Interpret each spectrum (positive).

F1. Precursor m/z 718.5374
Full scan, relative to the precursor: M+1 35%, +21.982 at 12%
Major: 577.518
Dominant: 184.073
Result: The ion is C39H77NO8P+. Confidence 1.00. It comes off at 7.5 min. Collision energy 23.
Annotated peaks: 577.518 C37H69O4+; 184.073 C5H15NO4P+

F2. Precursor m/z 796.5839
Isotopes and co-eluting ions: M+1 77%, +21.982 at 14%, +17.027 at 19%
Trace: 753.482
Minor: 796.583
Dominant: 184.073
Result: The ion is C45H83NO8P+. Likely class: Glycerophospholipids. Confidence 0.95. It comes off at 7.5 min. Collision energy 23.
Annotated peaks: 796.583 precursor; 184.073 C5H15NO4P+

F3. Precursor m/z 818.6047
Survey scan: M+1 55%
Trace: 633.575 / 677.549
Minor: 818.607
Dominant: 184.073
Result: [M+H]+ of PC O-40:7, C48H84NO7P (rule-based lipid annotation). Only the total of carbons and double bonds is known. It comes off at 7.6 min. Collision energy 23.
Annotated peaks: 818.607 precursor; 184.073 C5H15NO4P+

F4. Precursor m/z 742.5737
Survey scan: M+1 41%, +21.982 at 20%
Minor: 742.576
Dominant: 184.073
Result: Likely formula C42H80NO7P ([M+H]+, ion C42H81NO7P+). Likely class: Glycerophospholipids. Confidence 0.96. It comes off at 7.6 min. Collision energy 23.
Annotated peaks: 742.576 precursor; 184.073 C5H15NO4P+

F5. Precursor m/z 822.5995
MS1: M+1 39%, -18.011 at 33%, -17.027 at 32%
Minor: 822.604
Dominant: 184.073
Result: The ion is C47H85NO8P+. Likely class: Glycerophospholipids. Confidence 0.99. It comes off at 7.7 min. Collision energy 23.
Annotated peaks: 822.604 precursor; 184.073 C5H15NO4P+

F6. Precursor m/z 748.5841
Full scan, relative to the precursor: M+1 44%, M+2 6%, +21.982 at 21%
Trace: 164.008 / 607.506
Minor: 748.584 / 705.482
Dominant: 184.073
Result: Likely formula C41H82NO8P ([M+H]+, ion C41H83NO8P+). Confidence 0.94. It comes off at 7.7 min. Collision energy 23.
Annotated peaks: 748.584 precursor; 184.073 C5H15NO4P+

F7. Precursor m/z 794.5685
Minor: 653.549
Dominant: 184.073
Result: The ion is C45H81NO8P+. Confidence 0.98. It comes off at 7.7 min. Collision energy 23.
Annotated peaks: 184.073 C5H15NO4P+

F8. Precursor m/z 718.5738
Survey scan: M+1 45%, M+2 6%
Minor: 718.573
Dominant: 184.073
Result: [M+H]+ of PC O-32:1, C40H80NO7P. Confidence 0.97. It comes off at 7.8 min. Collision energy 23.
Annotated peaks: 718.573 precursor; 184.073 C5H15NO4P+

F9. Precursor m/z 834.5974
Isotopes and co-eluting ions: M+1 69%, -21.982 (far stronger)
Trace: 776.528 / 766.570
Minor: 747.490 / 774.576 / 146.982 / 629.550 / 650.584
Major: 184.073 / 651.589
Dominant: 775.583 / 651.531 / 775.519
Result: [M+Na]+ of PC 38:3, C46H86NO8P. This ion alone may not settle the call. Confidence 0.92. It comes off at 8.0 min. Collision energy 23.
Annotated peaks: 775.583 C44H83NNaO6P+•; 774.576 C44H82NNaO6P+ (loss of C2H4O2); 651.589 C39H80NaO5+; 146.982 C2H5NaO4P+

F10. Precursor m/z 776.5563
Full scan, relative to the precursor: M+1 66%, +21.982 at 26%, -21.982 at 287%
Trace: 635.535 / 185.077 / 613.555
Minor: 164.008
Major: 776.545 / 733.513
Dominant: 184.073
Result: The ion is C43H80NNaO7P+. Likely class: Glycerophospholipids. This ion alone may not settle the call. Confidence 0.98. It comes off at 8.1 min. Collision energy 23.
Annotated peaks: 733.513 C41H75NaO7P+ (loss of C2H5N); 635.535 C41H72NaO3+; 164.008 C2H8NNaO4P+

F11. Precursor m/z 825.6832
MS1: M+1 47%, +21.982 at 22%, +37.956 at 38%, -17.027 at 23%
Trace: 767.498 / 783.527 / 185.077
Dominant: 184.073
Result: The ion is C48H94N2O6P+. Confidence 0.97. It comes off at 8.3 min. Collision energy 23.
Annotated peaks: 184.073 C5H15NO4P+

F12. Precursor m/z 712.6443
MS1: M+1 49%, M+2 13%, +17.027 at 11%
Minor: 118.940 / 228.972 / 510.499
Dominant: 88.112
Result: The ion is C43H86NO6+. Confidence 0.98. It comes off at 8.4 min. Collision energy 23.

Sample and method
Organism: Homo sapiens
MS platform: Thermo Orbitrap Exploris 240
Treatment: mock infection
Strain: HFF-hTERT fibroblasts
Time: 48 hours post infection
Material: cultured fibroblast cells
Run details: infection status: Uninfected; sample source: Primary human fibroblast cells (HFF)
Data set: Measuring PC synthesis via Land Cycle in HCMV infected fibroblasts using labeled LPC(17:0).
